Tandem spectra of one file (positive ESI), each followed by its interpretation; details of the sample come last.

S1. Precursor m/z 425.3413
425.3401:100[C29H45O2+ precursor] 109.1013:40[C8H13+] 287.2370:37[C20H31O+ loss of C9H14O] 407.3289:30 69.0702:28[C5H9+] 121.1012:27[C9H13+] 95.0856:24[C7H11+] 133.1012:24[C10H13+] 81.0701:20[C6H9+] 147.1169:20[C11H15+]
-> Ion formula C29H45O2+; adduct and structure open. Estimated probability 0.99. RT = 8.8 min.
Candidates for C29H44O2 [M+H]+, with the chance of each: CC(C)=CCCC(C)C1CCC2C3CC=C4C(C)(C)C(=O)CCC4(C)C3C(=O)CC12C: 0.17; CC(C)=CCCC(C)C1CCC2(C)C3=C(C(=O)CC12C)C1(C)CCC(=O)C(C)C1CC3 (in silico): 0.06; something else: 0.77

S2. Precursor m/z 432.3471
166.0499:100[C8H8NO3+] 120.0807:26[C8H10N+] 166.0863:18[C9H12NO2+] 138.0551:8[C7H8NO2+] 432.3475:6[C27H46NO3+ precursor]
-> Likely formula C27H45NO3 ([M+H]+, ion C27H46NO3+). Estimated probability 0.95. RT = 8.8 min.
Candidates for C27H45NO3 [M+H]+, with the chance of each: Cc1cc(O)c(N=O)c2c1OC(C)(CCCC(C)CCCC(C)CCCC(C)C)CC2: 0.10; N-Stearoyl phenylalanine, CCCCCCCCCCCCCCCCCC(=O)NC(Cc1ccccc1)C(=O)O: 0.03; something else: 0.87

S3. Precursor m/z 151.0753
151.0754:100[C9H11O2+ precursor] 123.0804:31[C8H11O+ loss of CO] 95.0855:22[C7H11+ loss of C2O2] 67.0546:8[C5H7+ loss of C4H4O2] 105.0699:4[C8H9+ loss of CH2O2] 93.0699:2[C7H9+ loss of C2H2O2] 81.0700:2[C6H9+ loss of C3H2O2] 108.0570:2 69.0338:2[C4H5O+ loss of C5H6O] 95.0492:1
-> Ion formula C9H11O2+; adduct and structure open. Estimated probability 1.00. RT = 8.5 min

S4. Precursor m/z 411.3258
411.3248:100[C28H43O2+ precursor] 69.0702:75[C5H9+] 83.0856:23[C6H11+] 57.0703:16[C4H9+] 109.1012:14[C8H13+] 191.1068:12[C12H15O2+] 107.0853:11[C8H11+] 81.0700:10[C6H9+] 95.0853:8[C7H11+] 135.0801:8[C9H11O+]
-> Likely formula C28H42O2 ([M+H]+, ion C28H43O2+). Likely class: Steroids and steroid derivatives. Estimated probability 0.88. RT = 8.7 min.
Candidates for C28H42O2 [M+H]+, with the chance of each: CC(C)C(C)C=CC(C)C1CCC2C3=C(CCC21C)C1(C)CCC(O)CC1=CC3=O: 0.35; CC(C)C(C)C=CC(C)C1CCC2C3=CC=C4CC(O)CCC4(C)C3C(=O)CC21C: 0.09; CC(C)C(C)C=CC(C)C1CC(=O)C2=C3CCC4CC(=O)CCC4(C)C3CCC21C: 0.06; something else: 0.50

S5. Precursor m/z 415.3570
151.0754:100[C9H11O2+] 191.1065:46[C12H15O2+] 177.0909:27[C11H13O2+] 205.1224:20[C13H17O2+] 119.0854:8[C9H11+] 415.3577:5[C28H47O2+ precursor] 95.0855:3 165.0908:3 57.0703:3 69.0701:3
-> Best ion formula, uncertain: C28H47O2+. Estimated probability 0.87. RT = 8.5 min

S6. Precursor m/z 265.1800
151.1117:100[C10H15O+ loss of C6H10O2] 265.1786:33[C16H25O3+ precursor] 81.0699:28[C6H9+ loss of C10H16O3] 149.0961:20[C10H13O+ loss of C6H12O2] 71.0858:16[C5H11+ loss of C11H14O3] 95.0854:16[C7H11+ loss of C9H14O3] 95.0491:13[C6H7O+ loss of C10H18O2] 67.0546:11[C5H7+ loss of C11H18O3] 83.0856:9[C6H11+ loss of C10H14O3] 69.0701:8[C5H9+ loss of C11H16O3]
-> Ion formula C16H25O3+; adduct and structure open. Estimated probability 1.00. RT = 8.7 min

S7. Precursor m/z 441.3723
441.3758:100[C30H49O2+ precursor] 95.0856:38[C7H11+] 109.1012:38[C8H13+] 121.1013:27[C9H13+] 81.0700:27[C6H9+] 107.0854:25[C8H11+] 69.0702:23[C5H9+] 149.1325:21[C11H17+] 123.1165:20[C9H15+] 135.1169:20[C10H15+]
-> [M+H]+ of C30H48O2. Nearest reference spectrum 22-Hydoxy-2-hopen-1-one, CC(C)(O)C1CCC2(C)C1CCC1(C)C2CCC2C3(C)C(=O)C=CC(C)(C)C3CCC21C; the fit is partial, so an isomer is as likely. RT = 8.5 min

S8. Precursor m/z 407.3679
407.3690:100[C30H47+ precursor] 95.0855:53[C7H11+] 109.1012:50[C8H13+] 69.0702:40[C5H9+] 81.0702:32[C6H9+] 121.1013:31[C9H13+] 83.0857:30[C6H11+] 149.1327:28[C11H17+] 135.1170:28[C10H15+] 161.1323:25[C12H17+]
-> Ion formula C30H47+; adduct and structure open. Estimated probability 0.97. RT = 8.6 min

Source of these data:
Source given for the study: environmental samples
MS platform: Q Exactive
Method: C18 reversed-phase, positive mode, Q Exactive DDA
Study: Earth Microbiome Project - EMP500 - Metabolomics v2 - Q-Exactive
